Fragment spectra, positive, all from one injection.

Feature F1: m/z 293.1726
strong (>30%): 293.171 [precursor] 237.111 [C12H14N4Na+ loss of C4H8] 209.117 [C13H16NNa+•]
medium (5-30%): 57.070 [C4H9+] 181.049 191.106 95.085 153.054 [C9H8NNa+•] 81.070 219.101 [C14H14NNa+•] 109.101 111.044 275.200 121.101 [C9H13+ loss of C7H9N4Na] 107.085 [C8H11+ loss of C8H11N4Na] 69.070 163.111 233.153 219.174 111.080 149.096 261.148 67.054 119.085 [C9H11+ loss of C7H11N4Na] 135.116 83.085 201.127
weak (<5%): 93.069 [C7H9+]
Formula C16H22N4, ion [M+Na]+. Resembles Pirogliride (CN1CCCC1=NC(=Nc1ccccc1)N1CCCC1) but not peak for peak; possibly an isomer. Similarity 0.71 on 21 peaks. Elutes at 601 s.

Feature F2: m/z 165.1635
strong (>30%): 95.085 [C7H11+ loss of C5H10] 109.101 [C8H13+ loss of C4H8] 81.070 [C6H9+ loss of C6H12] 67.054 [C5H7+ loss of C7H14]
medium (5-30%): 165.163 [precursor] 123.116 [C9H15+ loss of C3H6] 55.054 [C4H7+ loss of C8H14] 69.070 [C5H9+ loss of C7H12] 119.085 95.049 83.085 [C6H11+ loss of C6H10]
weak (<5%): 147.117 105.070 137.096 79.054 93.070 123.080 57.070 91.054 121.101 147.080 107.085 109.064 137.060
Composition C12H21+; not identified further. Elutes at 612 s.
Ranked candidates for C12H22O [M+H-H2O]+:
- Geosmin, CC1CCCC2(C)CCCCC12O (0.06)
- dodeca-3,5-dien-2-ol, CCCCCCC=CC=CC(C)O (0.06)
- CCC=CC=CC(O)CCCCC (in silico) (0.03)
- something else (0.85)

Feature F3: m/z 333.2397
strong (>30%): 333.240 [precursor] 89.059
medium (5-30%): 57.070 [C4H9+] 71.085 [C5H11+] 151.096 85.101 [C6H13+] 133.086
weak (<5%): 95.085 [C7H11+] 109.101 [C8H13+] 121.101 [C9H13+] 81.070 [C6H9+] 69.070 [C5H9+] 107.070 [C4H11O3+] 83.085 [C6H11+] 135.117 [C10H15+ loss of C9H19NaO3] 305.248 97.101 [C7H13+] 107.085 [C8H11+] 123.116 [C9H15+] 91.054 [C7H7+] 301.214 [C18H30NaO2+ loss of CH4O] 263.200 [C17H27O2+ loss of C2H7NaO] 93.069 [C7H9+] 133.100 273.222 149.132 119.085 266.220
Composition C19H34NaO3+; not identified further. Another ion of the same compound would help confirm this. Elutes at 689 s.

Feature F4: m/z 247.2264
strong (>30%): 89.059 107.070 [C4H11O3+ loss of C10H20] 57.070 [C4H9+ loss of C10H22O3] 71.085 [C5H11+ loss of C9H20O3] 85.101 [C6H13+ loss of C8H18O3] 145.101 201.163
medium (5-30%): 159.116 191.106 219.174 205.122 117.054 119.085 173.132 131.085 187.147 163.111 95.085 [C7H11+ loss of C7H20O3] 177.090 59.049 [C3H7O+ loss of C11H24O2] 187.111 121.101 [C9H13+ loss of C5H18O3] 147.117 229.158 105.070 133.101 173.096 81.070 [C6H9+ loss of C8H22O3]
Ion C14H31O3+, likely [M+H]+ of C14H30O3; structure open. Likely class: Organooxygen compounds. Elutes at 621 s.
Ranked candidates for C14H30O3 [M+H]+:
- 2-(2-decoxyethoxy)ethanol, CCCCCCCCCCOCCOCCO (0.41)
- something else (0.59)

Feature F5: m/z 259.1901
strong (>30%): 163.148 [C12H19+ loss of C2H8O4] 81.070 [C6H9+ loss of C8H18O4] 107.085 [C8H11+ loss of C6H16O4] 181.158 [C12H21O+ loss of C2H6O3] 173.132 [C13H17+ loss of CH10O4] 259.191 [precursor] 95.085 [C7H11+ loss of C7H16O4] 83.085 [C6H11+ loss of C8H16O4] 121.101 [C9H13+ loss of C5H14O4] 199.112 185.132 97.101 [C7H13+ loss of C7H14O4] 199.148
medium (5-30%): 171.117 [C13H15+ loss of CH12O4] 157.101 [C12H13+ loss of C2H14O4] 93.070 [C7H9+ loss of C7H18O4] 69.070 [C5H9+ loss of C9H18O4] 97.065 [C6H9O+ loss of C8H18O3] 67.054 [C5H7+ loss of C9H20O4] 131.085 [C10H11+ loss of C4H16O4] 241.157 57.070 [C4H9+] 109.101 [C8H13+ loss of C6H14O4] 133.101 [C10H13+ loss of C4H14O4] 213.128 227.106 55.054 [C4H7+] 125.096 [C8H13O+ loss of C6H14O3]
Ion C14H27O4+, likely [M+H]+ of C14H26O4; structure open. Elutes at 587 s.
Ranked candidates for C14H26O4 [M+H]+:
- 12-acetyloxydodecanoic acid, CC(=O)OCCCCCCCCCCCC(=O)O (0.10)
- something else (0.90)

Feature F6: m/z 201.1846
strong (>30%): 69.070 [C5H9+ loss of C7H16O2] 201.184 [precursor] 57.070 [C4H9+ loss of C8H16O2] 131.974 149.985 83.085 [C6H11+ loss of C6H14O2] 177.979 95.085 [C7H11+ loss of C5H14O2] 71.085 [C5H11+ loss of C7H14O2] 115.979 81.070 [C6H9+ loss of C6H16O2] 55.054 [C4H7+ loss of C8H18O2]
medium (5-30%): 75.044 [C3H7O2+ loss of C9H18] 131.106 [C7H15O2+ loss of C5H10] 85.101 [C6H13+ loss of C6H12O2] 109.101 [C8H13+ loss of C4H12O2] 159.969 133.990 159.116 173.985 145.101 103.075 [C5H11O2+ loss of C7H14] 97.101 [C7H13+ loss of C5H12O2] 71.049 [C4H7O+ loss of C8H18O] 131.085 117.091 [C6H13O2+ loss of C6H12] 97.065 [C6H9O+ loss of C6H16O] 145.122 [C8H17O2+ loss of C4H8]
Composition C12H25O2+; not identified further. Elutes at 672 s.

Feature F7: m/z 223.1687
strong (>30%): 223.168 [precursor] 95.085 [C7H11+ loss of C7H12O2] 81.070 [C6H9+ loss of C8H14O2] 121.101 [C9H13+ loss of C5H10O2] 107.085 [C8H11+ loss of C6H12O2] 67.054 [C5H7+ loss of C9H16O2] 109.101 [C8H13+ loss of C6H10O2] 93.070 [C7H9+ loss of C7H14O2] 69.070 [C5H9+ loss of C9H14O2] 187.148
medium (5-30%): 163.148 [C12H19+ loss of C2H4O2] 83.085 [C6H11+ loss of C8H12O2] 177.163 [C13H21+ loss of CH2O2] 97.065 [C6H9O+ loss of C8H14O] 135.116 [C10H15+ loss of C4H8O2] 79.054 [C6H7+ loss of C8H16O2] 149.132 [C11H17+ loss of C3H6O2] 145.101 [C11H13+ loss of C3H10O2] 205.158 [C14H21O+ loss of H2O] 55.054 [C4H7+ loss of C10H16O2] 131.085 163.111 [C11H15O+ loss of C3H8O] 149.096 [C10H13O+ loss of C4H10O] 119.085 [C9H11+ loss of C5H12O2] 123.116 [C9H15+ loss of C5H8O2] 57.070 [C4H9+ loss of C10H14O2] 83.049 [C5H7O+ loss of C9H16O] 111.080 [C7H11O+ loss of C7H12O]
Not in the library, but it fragments like b-Caryophyllene oxide (C=C1CCC2OC2(C)CCC2C1CC2(C)C) offset by +1.9793 = +O -CH2. That gives C14H22O2 ([M+H]+). The link is tentative. Elutes at 609 s.

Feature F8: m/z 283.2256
strong (>30%): 283.224 [precursor] 81.070 [C6H9+] 95.085 [C7H11+ loss of C10H20O3] 69.070 [C5H9+] 83.085 [C6H11+] 135.116 [C10H15+ loss of C7H16O3] 109.101 [C8H13+ loss of C9H18O3] 121.101 [C9H13+ loss of C8H18O3] 67.054 [C5H7+] 57.070 [C4H9+] 205.195 97.101 [C7H13+ loss of C10H18O3] 107.085 [C8H11+ loss of C9H20O3] 149.132 [C11H17+ loss of C6H14O3] 123.116 [C9H15+ loss of C8H16O3] 93.070 [C7H9+ loss of C10H22O3] 55.054 [C4H7+] 97.065 [C6H9O+ loss of C11H22O2]
medium (5-30%): 71.085 [C5H11+] 111.080 [C7H11O+ loss of C10H20O2] 223.205 79.054 [C6H7+] 85.101 [C6H13+ loss of C11H18O3] 125.096 [C8H13O+ loss of C9H18O2] 139.111 [C9H15O+ loss of C8H16O2] 133.101 163.148 [C12H19+ loss of C5H12O3] 111.117 [C8H15+ loss of C9H16O3]
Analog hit: MG 16:1 | [M+H-H2O]+ | delta -28.0313 | -C2H4. Ion formula C17H31O3+. The scaffold is a hypothesis. Elutes at 644 s.

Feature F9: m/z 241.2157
strong (>30%): 241.215 [precursor] 69.070 [C5H9+ loss of C10H20O2] 95.085 [C7H11+ loss of C8H18O2] 109.101 [C8H13+ loss of C7H16O2] 81.070 [C6H9+ loss of C9H20O2] 83.085 [C6H11+ loss of C9H18O2] 97.101 [C7H13+ loss of C8H16O2] 135.116 191.179 [C14H23+ loss of CH6O2] 121.101 [C9H13+ loss of C6H16O2] 107.085 [C8H11+ loss of C7H18O2] 57.070 [C4H9+ loss of C11H20O2] 55.054 [C4H7+ loss of C11H22O2] 149.132 123.117 [C9H15+ loss of C6H14O2]
medium (5-30%): 111.117 [C8H15+ loss of C7H14O2] 209.189 [C14H25O+ loss of CH4O] 93.070 [C7H9+ loss of C8H20O2] 67.054 [C5H7+ loss of C10H22O2] 71.085 [C5H11+ loss of C10H18O2] 97.064 [C6H9O+ loss of C9H20O] 163.148 [C12H19+ loss of C3H10O2] 125.096 [C8H13O+ loss of C7H16O] 71.049 [C4H7O+ loss of C11H22O] 85.065 [C5H9O+ loss of C10H20O] 111.080 [C7H11O+ loss of C8H18O] 153.127 [C10H17O+ loss of C5H12O] 57.034 [C3H5O+ loss of C12H24O]
Level 3: related to FA 14:1, with +CH2 (+14.0157 Da). Likely C15H28O2, observed as [M+H]+. Suggests one more CH2 (methylated form or homolog). The link is tentative. Elutes at 619 s.

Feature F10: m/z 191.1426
strong (>30%): 191.143 [precursor] 173.132 [C13H17+ loss of H2O] 131.085 [C10H11+ loss of C3H8O]
medium (5-30%): 147.116 [C11H15+ loss of C2H4O] 93.070 [C7H9+ loss of C6H10O] 107.085 [C8H11+ loss of C5H8O] 95.085 [C7H11+ loss of C6H8O] 81.070 [C6H9+ loss of C7H10O] 121.101 [C9H13+ loss of C4H6O] 135.116 [C10H15+ loss of C3H4O] 145.101 [C11H13+ loss of C2H6O] 91.054 [C7H7+ loss of C6H12O] 79.054 [C6H7+ loss of C7H12O] 117.070 [C9H9+ loss of C4H10O] 109.065 [C7H9O+ loss of C6H10] 149.132 [C11H17+ loss of C2H2O] 105.070 [C8H9+ loss of C5H10O] 67.054 [C5H7+ loss of C8H12O] 109.101 [C8H13+ loss of C5H6O] 97.065 [C6H9O+ loss of C7H10] 119.085 [C9H11+ loss of C4H8O] 133.101 [C10H13+ loss of C3H6O] 69.070 [C5H9+ loss of C8H10O]
weak (<5%): 163.148 [C12H19+ loss of CO] 83.085 [C6H11+ loss of C7H8O] 135.080 [C9H11O+ loss of C4H8] 149.096 [C10H13O+ loss of C3H6] 123.080 [C8H11O+ loss of C5H8]
Level 3: related to the [M+H-2H2O]+ ion of Dihydrojasmonic Acid, CCCCCC1C(=O)CCC1CC(=O)O, with +CH2 (+14.0157 Da). Ion formula C13H19O+. Likely change: one more CH2 (methylated form or homolog). Treat the relationship as a lead only. Elutes at 648 s.

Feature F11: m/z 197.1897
strong (>30%): 85.065 [C5H9O+ loss of C8H16] 57.070 [C4H9+ loss of C9H16O] 57.034 [C3H5O+ loss of C10H20] 95.085 [C7H11+ loss of C6H14O] 109.101 [C8H13+ loss of C5H12O] 81.070 [C6H9+ loss of C7H16O] 71.049 [C4H7O+ loss of C9H18] 69.070 [C5H9+ loss of C8H16O] 123.117 [C9H15+ loss of C4H10O]
medium (5-30%): 83.085 [C6H11+ loss of C7H14O] 67.054 [C5H7+ loss of C8H18O] 99.080 [C6H11O+ loss of C7H14] 71.085 [C5H11+ loss of C8H14O] 97.101 [C7H13+ loss of C6H12O] 55.054 [C4H7+ loss of C9H18O] 179.179 [C13H23+ loss of H2O] 137.132 [C10H17+ loss of C3H8O] 197.190 [precursor] 145.990 123.080 113.963 113.096 [C7H13O+ loss of C6H12] 137.096 119.085 121.101 182.108 169.101 127.979
Composition C13H25O+; not identified further. Elutes at 636 s.

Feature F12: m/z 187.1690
strong (>30%): 187.169 [precursor] 103.075 [C5H11O2+ loss of C6H12] 57.070 [C4H9+ loss of C7H14O2] 117.091 [C6H13O2+ loss of C5H10]
medium (5-30%): 69.070 [C5H9+ loss of C6H14O2] 71.085 [C5H11+ loss of C6H12O2] 89.059 55.054 [C4H7+ loss of C7H16O2] 59.049 [C3H7O+ loss of C8H16O] 85.101 [C6H13+ loss of C5H10O2] 73.065 [C4H9O+ loss of C7H14O] 71.049 [C4H7O+ loss of C7H16O] 95.085 [C7H11+ loss of C4H12O2] 131.106 [C7H15O2+ loss of C4H8] 83.085 [C6H11+ loss of C5H12O2] 81.070 [C6H9+ loss of C5H14O2]
weak (<5%): 85.065 [C5H9O+ loss of C6H14O] 135.117 [C10H15+ loss of CH8O2] 67.054 [C5H7+ loss of C6H16O2] 97.064 101.059 53.002 83.049 145.101 145.122 57.034 119.975 111.117
Ion C11H23O2+, likely [M+H]+ of C11H22O2; structure open. Elutes at 661 s.
Ranked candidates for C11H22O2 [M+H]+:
- Methyl decanoate, CCCCCCCCCC(=O)OC (0.16)
- Undecanoic acid, CCCCCCCCCCC(=O)O (0.10)
- something else (0.74)

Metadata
Source given for the study: environmental samples
Material: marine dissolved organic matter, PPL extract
Method: laboratory 16
Extract: PPL solid-phase extraction
Data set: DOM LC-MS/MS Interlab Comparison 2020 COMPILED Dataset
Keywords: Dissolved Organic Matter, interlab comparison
